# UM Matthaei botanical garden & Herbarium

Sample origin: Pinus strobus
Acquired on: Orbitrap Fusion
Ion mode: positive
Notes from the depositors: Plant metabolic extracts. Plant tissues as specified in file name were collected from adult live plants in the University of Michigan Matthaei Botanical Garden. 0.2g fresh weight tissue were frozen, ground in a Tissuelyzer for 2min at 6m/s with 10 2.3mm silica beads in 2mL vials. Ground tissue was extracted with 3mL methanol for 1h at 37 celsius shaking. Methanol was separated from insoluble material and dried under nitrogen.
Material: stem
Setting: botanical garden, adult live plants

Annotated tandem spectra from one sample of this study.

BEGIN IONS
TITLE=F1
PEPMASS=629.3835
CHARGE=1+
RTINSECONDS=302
107.0857 78 C8H11+
145.1016 57 C11H13+
147.1160 61 C11H15+
159.1164 54 C12H15+
193.1214 80
251.1788 209 C19H23+
269.1896 132 C19H25O+
275.1792 54 C21H23+
287.1997 72 C19H27O2+
289.1958 71 C22H25+
297.1844 319 C20H25O2+
299.1986 48
313.1795 167 C20H25O3+
315.1955 999 C20H27O3+
317.2113 68 C20H29O3+
321.1859 53 C22H25O2+
333.2056 89 C20H29O4+
337.2174 47 C23H29O2+
339.1933 70
341.2123 65 C22H29O3+
353.2095 51
355.2281 74 C23H31O3+
537.3685 52
547.3585 70 C39H47O2+ loss of CH6O4
565.3681 332 C39H49O3+ loss of CH2O2 + H2O
583.3786 406 C39H51O4+ loss of CH2O2
611.3737 293 C40H51O5+ loss of H2O
629.3828 792 precursor
END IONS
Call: Ion formula C40H53O6+; adduct and structure open. Confidence 0.94.

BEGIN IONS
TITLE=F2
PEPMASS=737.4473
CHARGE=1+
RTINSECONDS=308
147.0802 65 C10H11O+
211.1479 97 C16H19+
227.1428 115 C16H19O+
229.1587 59 C16H21O+
251.1796 70 C19H23+
253.1950 65 C19H25+
257.1534 32
269.1897 291 C19H25O+
273.1490 31
275.1638 348 C17H23O3+
297.1849 274 C20H25O2+
315.1952 999 C20H27O3+
333.2054 62 C20H29O4+
END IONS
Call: Ion formula C40H65O12+; adduct and structure open. Likely class: Prenol lipids. Confidence 0.94.

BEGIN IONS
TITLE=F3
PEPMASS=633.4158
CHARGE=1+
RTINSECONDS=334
123.1169 50 C9H15+
209.1170 199 C12H17O3+
211.1479 31
253.1953 85 C19H25+
271.2054 155 C19H27O+
299.2006 151 C20H27O2+
317.2109 999 C20H29O3+
569.3975 96 C39H53O3+ loss of CH2O2 + H2O
587.4112 30
615.4039 124 C40H55O5+ loss of H2O
633.4148 121 precursor
END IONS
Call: Ion formula C40H57O6+; adduct and structure open. Likely class: Prenol lipids. Confidence 1.00.

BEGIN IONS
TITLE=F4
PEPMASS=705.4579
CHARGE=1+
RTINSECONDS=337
54.9817 43
60.0592 39
69.8989 40
82.9024 52
171.1859 54
197.1330 112 C15H17+
211.1480 621 C16H19+
229.1198 51
239.1430 124 C17H19O+
243.1381 59 C16H19O2+
253.1951 596 C19H25+
257.1527 388 C17H21O2+
271.2054 292 C19H27O+
281.1905 62 C20H25O+
299.2006 385 C20H27O2+
317.2108 999 C20H29O3+
335.1222 93
335.1588 165
335.2212 240 C20H31O4+
342.8095 52
499.8200 63
END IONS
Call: Ion formula C40H65O10+; adduct and structure open. Likely class: Prenol lipids. Confidence 0.94.
Possible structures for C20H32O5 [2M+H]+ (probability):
CC(C)C1(O)C=C2C(O)CC3C(C)(C(=O)O)CCCC3(C)C2CC1O: 0.26
none of these: 0.74

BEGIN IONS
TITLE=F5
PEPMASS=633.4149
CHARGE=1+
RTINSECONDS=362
123.1167 36
193.1222 40 C12H17O2+
209.1169 281 C12H17O3+
211.1474 32
253.1949 98 C19H25+
271.2051 137 C19H27O+
299.2000 165 C20H27O2+
317.2106 999 C20H29O3+
343.2263 56 C22H31O3+
357.2415 55 C23H33O3+
551.3887 41 C39H51O2+ loss of CH6O4
569.3987 230 C39H53O3+ loss of CH2O2 + H2O
587.4105 45 C39H55O4+ loss of CH2O2
597.3934 70 C40H53O4+ loss of 2 H2O
615.4031 241 C40H55O5+ loss of H2O
633.4138 240 precursor
END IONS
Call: Ion formula C40H57O6+; adduct and structure open. Likely class: Prenol lipids. Confidence 1.00.
